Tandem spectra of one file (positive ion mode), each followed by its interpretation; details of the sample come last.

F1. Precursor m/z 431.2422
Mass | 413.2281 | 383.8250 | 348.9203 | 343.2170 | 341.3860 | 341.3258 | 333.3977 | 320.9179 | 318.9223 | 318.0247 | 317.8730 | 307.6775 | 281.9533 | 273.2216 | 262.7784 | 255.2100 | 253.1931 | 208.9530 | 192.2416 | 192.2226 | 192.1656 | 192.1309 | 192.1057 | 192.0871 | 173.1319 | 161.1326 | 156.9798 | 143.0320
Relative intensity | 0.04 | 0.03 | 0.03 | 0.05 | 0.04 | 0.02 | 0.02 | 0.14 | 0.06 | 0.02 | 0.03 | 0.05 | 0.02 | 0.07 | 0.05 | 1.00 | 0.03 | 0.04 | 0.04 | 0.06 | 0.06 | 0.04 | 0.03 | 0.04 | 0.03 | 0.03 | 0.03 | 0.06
Ion formula C25H35O6+; adduct and structure open. (p = 0.95). RT 8.4 min.
Annotated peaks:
  255.2100 C19H27+
  273.2216 C19H29O+

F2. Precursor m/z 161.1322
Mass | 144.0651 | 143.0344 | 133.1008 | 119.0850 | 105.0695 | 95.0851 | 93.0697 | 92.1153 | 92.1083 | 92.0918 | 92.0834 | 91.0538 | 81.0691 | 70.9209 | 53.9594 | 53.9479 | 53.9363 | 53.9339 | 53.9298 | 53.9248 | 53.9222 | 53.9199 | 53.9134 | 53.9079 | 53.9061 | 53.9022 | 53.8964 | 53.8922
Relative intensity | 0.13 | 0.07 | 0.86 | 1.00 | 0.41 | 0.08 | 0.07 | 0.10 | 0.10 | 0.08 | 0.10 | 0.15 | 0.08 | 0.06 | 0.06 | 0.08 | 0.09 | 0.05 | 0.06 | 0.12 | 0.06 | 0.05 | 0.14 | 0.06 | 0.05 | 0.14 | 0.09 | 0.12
Ion formula C12H17+; adduct and structure open. (p = 0.99). RT 8.4 min.
Annotated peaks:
  81.0691 C6H9+ loss of C6H8
  91.0538 C7H7+ loss of C5H10
  93.0697 C7H9+ loss of C5H8
  95.0851 C7H11+ loss of C5H6
  105.0695 C8H9+ loss of C4H8
  119.0850 C9H11+ loss of C3H6
  133.1008 C10H13+ loss of C2H4

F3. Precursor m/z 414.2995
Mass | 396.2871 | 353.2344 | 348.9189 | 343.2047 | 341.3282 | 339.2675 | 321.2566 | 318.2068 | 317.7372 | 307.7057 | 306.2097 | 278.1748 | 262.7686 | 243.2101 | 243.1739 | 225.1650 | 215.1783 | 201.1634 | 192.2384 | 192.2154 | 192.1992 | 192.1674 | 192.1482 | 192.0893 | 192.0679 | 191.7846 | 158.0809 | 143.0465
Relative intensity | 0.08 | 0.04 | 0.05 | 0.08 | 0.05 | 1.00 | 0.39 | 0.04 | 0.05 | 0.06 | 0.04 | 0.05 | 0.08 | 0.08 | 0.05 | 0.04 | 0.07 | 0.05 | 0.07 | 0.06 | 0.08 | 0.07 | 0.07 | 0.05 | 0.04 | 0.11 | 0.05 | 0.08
Ion formula C26H40NO3+; adduct and structure open. (p = 1.00). RT 8.6 min.
Annotated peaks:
  158.0809 C7H12NO3+
  201.1634 C15H21+
  215.1783 C16H23+
  243.1739 C17H23O+
  243.2101 C18H27+
  278.1748 C16H24NO3+
  318.2068 C19H28NO3+ loss of C7H12
  321.2566 C24H33+ loss of C2H7NO3
  339.2675 C24H35O+ loss of C2H5NO2

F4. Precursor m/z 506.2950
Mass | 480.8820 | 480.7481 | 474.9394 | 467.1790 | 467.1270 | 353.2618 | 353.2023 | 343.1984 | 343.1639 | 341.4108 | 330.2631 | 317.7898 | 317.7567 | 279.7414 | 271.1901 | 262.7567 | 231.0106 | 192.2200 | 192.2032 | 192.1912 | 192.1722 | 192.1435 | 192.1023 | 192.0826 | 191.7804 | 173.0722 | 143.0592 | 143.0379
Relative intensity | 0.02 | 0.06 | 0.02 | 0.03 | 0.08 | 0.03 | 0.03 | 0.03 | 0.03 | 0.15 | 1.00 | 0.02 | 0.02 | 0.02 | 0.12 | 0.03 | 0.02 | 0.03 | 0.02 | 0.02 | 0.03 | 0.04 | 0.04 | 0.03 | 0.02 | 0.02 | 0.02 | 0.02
No annotation. RT 8.1 min.

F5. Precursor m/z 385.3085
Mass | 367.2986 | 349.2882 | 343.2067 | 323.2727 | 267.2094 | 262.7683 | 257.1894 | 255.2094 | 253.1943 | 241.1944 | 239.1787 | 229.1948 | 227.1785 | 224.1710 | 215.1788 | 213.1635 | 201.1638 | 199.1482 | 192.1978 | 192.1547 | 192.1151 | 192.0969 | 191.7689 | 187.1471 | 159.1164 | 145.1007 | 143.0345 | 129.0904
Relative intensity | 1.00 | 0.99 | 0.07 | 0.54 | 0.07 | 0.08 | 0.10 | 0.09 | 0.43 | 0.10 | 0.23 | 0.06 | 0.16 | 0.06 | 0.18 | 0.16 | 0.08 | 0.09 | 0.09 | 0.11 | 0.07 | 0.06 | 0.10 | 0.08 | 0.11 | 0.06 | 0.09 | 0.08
Best ion formula, uncertain: C26H41O2+. (p = 0.84). RT 8.3 min.
Annotated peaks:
  129.0904 C7H13O2+
  145.1007 C11H13+
  159.1164 C12H15+
  187.1471 C14H19+
  199.1482 C15H19+
  201.1638 C15H21+
  213.1635 C16H21+
  215.1788 C16H23+
  227.1785 C17H23+
  229.1948 C17H25+
  239.1787 C18H23+
  241.1944 C18H25+
  253.1943 C19H25+
  255.2094 C19H27+
  257.1894 C18H25O+
  267.2094 C20H27+
  323.2727 C24H35+ loss of C2H6O2
  349.2882 C26H37+ loss of 2 H2O
  367.2986 C26H39O+ loss of H2O

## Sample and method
Species: Homo sapiens
Acquired on: LTQ Orbitrap
Method: positive ionization, DDA, LTQ Orbitrap
Treatment: blueberry (Vaccinium corymbosum) supplement
Time: 24 h
Material: urine
Study: FBMN Bilberry Blueberry Intervention Human Trial Urine
Repository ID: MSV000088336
